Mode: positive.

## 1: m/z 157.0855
**25-100%** 97.065 [C6H9O+ (loss of C2H4O2)] 111.080 [C7H11O+ (loss of CH2O2)] 157.086 [precursor]
**5-25%** 93.070 [C7H9+ (loss of CH2O2 + H2O)] 115.075 [C6H11O2+ (loss of C2H2O)] 139.075 [C8H11O2+ (loss of H2O)]
**0-5%** 95.085 [C7H11+ (loss of CH2O3)]
ID: Composition C8H13O3+; not identified further. Class: Lactones. Eluted at 415 s.

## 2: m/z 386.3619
**25-100%** 81.070 [C6H9+] 83.085 [C6H11+] 95.085 [C7H11+] 97.101 [C7H13+] 109.101 [C8H13+] 111.117 [C8H15+] 113.059 [C6H9O2+] 123.117 [C9H15+] 130.050 148.060 305.318 [C22H41+ (loss of CH7NO3)] 315.303 [C23H39+ (loss of H9NO3)] 333.313 [C23H41O+ (loss of 2 H2O + NH3)]
**5-25%** 84.044 85.101 [C6H13+] 141.091 [C8H13O2+] 157.122 [C9H17O2+] 386.366 [precursor]
ID: Composition C23H48NO3+; not identified further. Eluted at 421 s.

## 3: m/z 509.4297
**25-100%** 86.096 [C5H12N+]
**5-25%** 350.341 [C23H44NO+ (loss of C7H13NO3)]
**0-5%** 132.102 [C6H14NO2+] 378.336 [C24H44NO2+ (loss of C6H13NO2)]
ID: Likely formula C30H56N2O4 ([M+H]+, ion C30H57N2O4+). Class: Carboxylic acids and derivatives. Eluted at 412 s.

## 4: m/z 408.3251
**25-100%** 105.070 [C8H9+] 122.096 [C8H12N+]
**5-25%** 79.054 [C6H7+] 81.070 [C6H9+] 91.054 [C7H7+] 93.070 [C7H9+] 95.085 [C7H11+] 107.085 [C8H11+] 119.085 [C9H11+] 121.101 [C9H13+] 133.101 [C10H13+] 147.117 [C11H15+] 190.122 [C12H16NO+] 203.179 [C15H23+] 204.138 [C13H18NO+] 245.226 [C18H29+ (loss of C10H13NO)] 287.236 [C20H31O+ (loss of C8H11N)]
**0-5%** 109.101 [C8H13+]
ID: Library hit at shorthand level: FA 20:4 amide of phenethylamine | C28H41NO | [M+H]+. Compound class: N-acyl amide. Eluted at 408 s.

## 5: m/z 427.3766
**25-100%** 85.101 [C6H13+] 109.101 [C8H13+] 111.080 [C7H11O+] 125.096 [C8H13O+] 171.101 [C9H15O3+] 317.319 [C23H41+ (loss of C3H10O4)] 363.361 [C25H47O+ (loss of CH2O2 + H2O)] 391.357 [C26H47O2+ (loss of 2 H2O)]
**5-25%** 81.070 [C6H9+] 83.085 [C6H11+] 95.085 [C7H11+] 97.101 [C7H13+] 99.080 [C6H11O+] 107.085 [C8H11+] 121.101 [C9H13+] 123.117 [C9H15+] 153.091 [C9H13O2+] 409.366 [C26H49O3+ (loss of H2O)]
ID: Likely formula C26H50O4 ([M+H]+, ion C26H51O4+). Eluted at 450 s.

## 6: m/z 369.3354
**25-100%** 83.085 [C6H11+] 85.101 [C6H13+] 95.085 [C7H11+] 97.101 [C7H13+] 99.080 [C6H11O+] 109.101 [C8H13+] 111.080 [C7H11O+] 121.101 [C9H13+] 123.116 [C9H15+] 127.111 [C8H15O+] 169.122 [C10H17O2+] 261.257 279.267 [C19H35O+ (loss of C4H10O2)] 309.314 [C21H41O+ (loss of C2H4O2)]
**5-25%** 81.070 [C6H9+] 107.085 [C8H11+] 151.112 [C10H15O+] 351.325 [C23H43O2+ (loss of H2O)]
ID: Tentative composition C23H45O3+. Eluted at 425 s.

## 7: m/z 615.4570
**25-100%** 335.218 [C18H32NaO4+] 615.459 [precursor]
**5-25%** 89.060 133.086 235.130 [C12H20NaO3+] 337.234 [C18H34NaO4+]
**0-5%** 80.054 85.101 [C6H13+] 87.044 [C4H7O2+] 119.085 [C9H11+] 177.112 297.224 317.209 [C18H30NaO3+] 333.203 [C18H30NaO4+] 597.449 [C36H62NaO5+ (loss of H2O)]
ID: Likely formula C36H64O6 ([M+Na]+, ion C36H64NaO6+). Class: Fatty Acyls. Eluted at 429 s.

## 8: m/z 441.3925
**25-100%** 85.101 [C6H13+] 95.085 [C7H11+] 109.101 [C8H13+] 125.096 [C8H13O+] 171.101 [C9H15O3+] 331.335 [C24H43+ (loss of C3H10O4)] 377.378 [C26H49O+ (loss of CH2O2 + H2O)] 405.372 [C27H49O2+ (loss of 2 H2O)]
**5-25%** 81.070 [C6H9+] 83.086 [C6H11+] 97.101 [C7H13+] 99.080 [C6H11O+] 107.085 [C8H11+] 111.080 [C7H11O+] 121.101 [C9H13+] 135.117 [C10H15+] 349.346 [C24H45O+ (loss of C3H8O3)] 423.382 [C27H51O3+ (loss of H2O)]
ID: Likely formula C27H52O4 ([M+H]+, ion C27H53O4+). Eluted at 458 s.

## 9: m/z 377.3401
**25-100%** 81.070 [C6H9+] 83.085 [C6H11+] 95.085 [C7H11+] 97.101 [C7H13+] 107.085 [C8H11+] 109.101 [C8H13+] 121.101 [C9H13+] 123.117 [C9H15+] 135.116 [C10H15+] 303.303 [C22H39+ (loss of C3H6O2)] 377.341 [precursor]
**5-25%** 85.101 [C6H13+] 93.070 [C7H9+] 99.080 [C6H11O+] 111.117 [C8H15+] 137.132 [C10H17+] 167.106 [C10H15O2+] 335.330 [C23H43O+ (loss of C2H2O)]
ID: Composition C25H45O2+; not identified further. Eluted at 439 s.

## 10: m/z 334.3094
**25-100%** 334.309 [precursor]
**5-25%** 81.070 [C6H9+] 95.085 [C7H11+] 109.101 [C8H13+]
**0-5%** 79.055 [C6H7+] 81.033 [C5H5O+] 83.085 [C6H11+] 93.070 [C7H9+] 97.101 [C7H13+] 98.060 [C5H8NO+] 107.085 [C8H11+] 111.117 [C8H15+] 121.101 [C9H13+] 123.117 [C9H15+] 123.913 133.062 135.117 [C10H15+ (loss of C12H25NO)] 137.133 [C10H17+ (loss of C12H23NO)]
ID: Composition C22H40NO+; not identified further. Eluted at 409 s.

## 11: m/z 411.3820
**25-100%** 81.070 [C6H9+] 83.086 [C6H11+] 95.085 [C7H11+] 97.101 [C7H13+] 99.080 [C6H11O+] 109.101 [C8H13+] 111.080 [C7H11O+] 123.116 [C9H15+] 127.111 [C8H15O+] 169.122 [C10H17O2+] 303.303 321.315 [C22H41O+ (loss of C4H10O2)] 351.361 [C24H47O+ (loss of C2H4O2)]
**5-25%** 85.101 [C6H13+] 107.085 [C8H11+] 121.101 [C9H13+] 137.132 [C10H17+] 151.112 [C10H15O+]
ID: Composition C26H51O3+; not identified further. Eluted at 456 s.

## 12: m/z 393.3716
**25-100%** 81.070 [C6H9+] 83.086 [C6H11+] 85.101 [C6H13+] 95.085 [C7H11+] 97.101 [C7H13+] 99.080 [C6H11O+] 107.085 [C8H11+] 109.101 [C8H13+] 111.080 [C7H11O+] 111.117 [C8H15+] 123.116 [C9H15+] 127.111 [C8H15O+] 169.121 [C10H17O2+] 303.303 [C22H39+ (loss of C4H10O2)] 321.313 [C22H41O+ (loss of C4H8O)] 351.362 [C24H47O+ (loss of C2H2O)]
**5-25%** 121.101 [C9H13+] 393.372 [precursor]
ID: Composition C26H49O2+; not identified further. Eluted at 456 s.

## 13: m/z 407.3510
**25-100%** 81.070 [C6H9+] 83.086 [C6H11+] 95.085 [C7H11+] 97.101 [C7H13+] 107.085 [C8H11+] 109.101 [C8H13+] 111.080 [C7H11O+] 111.117 [C8H15+] 121.101 [C9H13+] 123.117 [C9H15+] 125.096 [C8H13O+] 135.117 [C10H15+] 137.096 [C9H13O+] 167.106 [C10H15O2+] 171.101 [C9H15O3+] 251.236 [C17H31O+ (loss of C9H16O2)] 361.346 [C25H45O+ (loss of CH2O2)] 407.350 [precursor]
ID: Composition C26H47O3+; not identified further. Eluted at 432 s.

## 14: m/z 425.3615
**25-100%** 81.070 [C6H9+] 83.085 [C6H11+] 95.085 [C7H11+] 97.101 [C7H13+] 109.101 [C8H13+] 111.080 [C7H11O+] 121.101 [C9H13+] 125.096 [C8H13O+] 171.101 [C9H15O3+]
**5-25%** 93.070 [C7H9+] 107.085 [C8H11+] 123.117 [C9H15+] 135.116 [C10H15+] 167.106 [C10H15O2+] 315.304 [C23H39+ (loss of C3H10O4)] 361.346 [C25H45O+ (loss of CH2O2 + H2O)] 389.344 407.353 [C26H47O3+ (loss of H2O)]
ID: Composition C26H49O4+; not identified further. Eluted at 432 s.

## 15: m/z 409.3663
**25-100%** 81.070 [C6H9+] 83.085 [C6H11+] 85.101 [C6H13+] 95.085 [C7H11+] 97.101 [C7H13+] 99.080 [C6H11O+] 107.085 [C8H11+] 109.101 [C8H13+] 111.080 [C7H11O+] 111.116 [C8H15+] 121.101 [C9H13+] 123.116 [C9H15+] 125.096 [C8H13O+] 171.101 [C9H15O3+] 317.318 [C23H41+ (loss of C3H8O3)] 363.361 [C25H47O+ (loss of CH2O2)] 391.356 [C26H47O2+ (loss of H2O)] 409.366 [precursor]
ID: Composition C26H49O3+; not identified further. Eluted at 448 s.

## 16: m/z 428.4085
**25-100%** 95.085 [C7H11+] 99.080 [C6H11O+] 109.101 [C8H13+] 111.080 [C7H11O+] 123.116 [C9H15+] 127.111 [C8H15O+] 169.122 [C10H17O2+] 289.288 307.298 337.345 [C23H45O+ (loss of C3H9NO2)] 379.356 [C25H47O2+ (loss of CH7NO)]
**5-25%** 83.085 [C6H11+] 85.101 [C6H13+] 97.101 [C7H13+] 107.085 [C8H11+] 111.117 [C8H15+] 121.101 [C9H13+] 137.132 [C10H17+]
ID: Likely formula C26H50O3 ([M+NH4]+, ion C26H54NO3+). Eluted at 448 s.

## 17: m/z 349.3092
**25-100%** 93.070 [C7H9+] 107.085 [C8H11+] 121.101 [C9H13+] 153.091 [C9H13O2+ (loss of C14H28)] 289.288 [C21H37+ (loss of C2H4O2)] 349.309 [precursor]
**5-25%** 81.070 [C6H9+] 83.085 [C6H11+] 85.101 [C6H13+] 95.085 [C7H11+] 97.101 [C7H13+] 109.101 [C8H13+] 111.080 [C7H11O+] 135.080 [C9H11O+] 135.116 [C10H15+] 167.106 [C10H15O2+ (loss of C13H26)] 181.122 [C11H17O2+ (loss of C12H24)] 331.298 [C23H39O+ (loss of H2O)]
ID: Composition C23H41O2+; not identified further. Eluted at 415 s.

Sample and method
Source: Homo sapiens
Acquired on: Q Exactive
Run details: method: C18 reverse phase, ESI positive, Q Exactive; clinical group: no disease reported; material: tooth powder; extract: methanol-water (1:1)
Data set: phase2 1000 teeth
Repository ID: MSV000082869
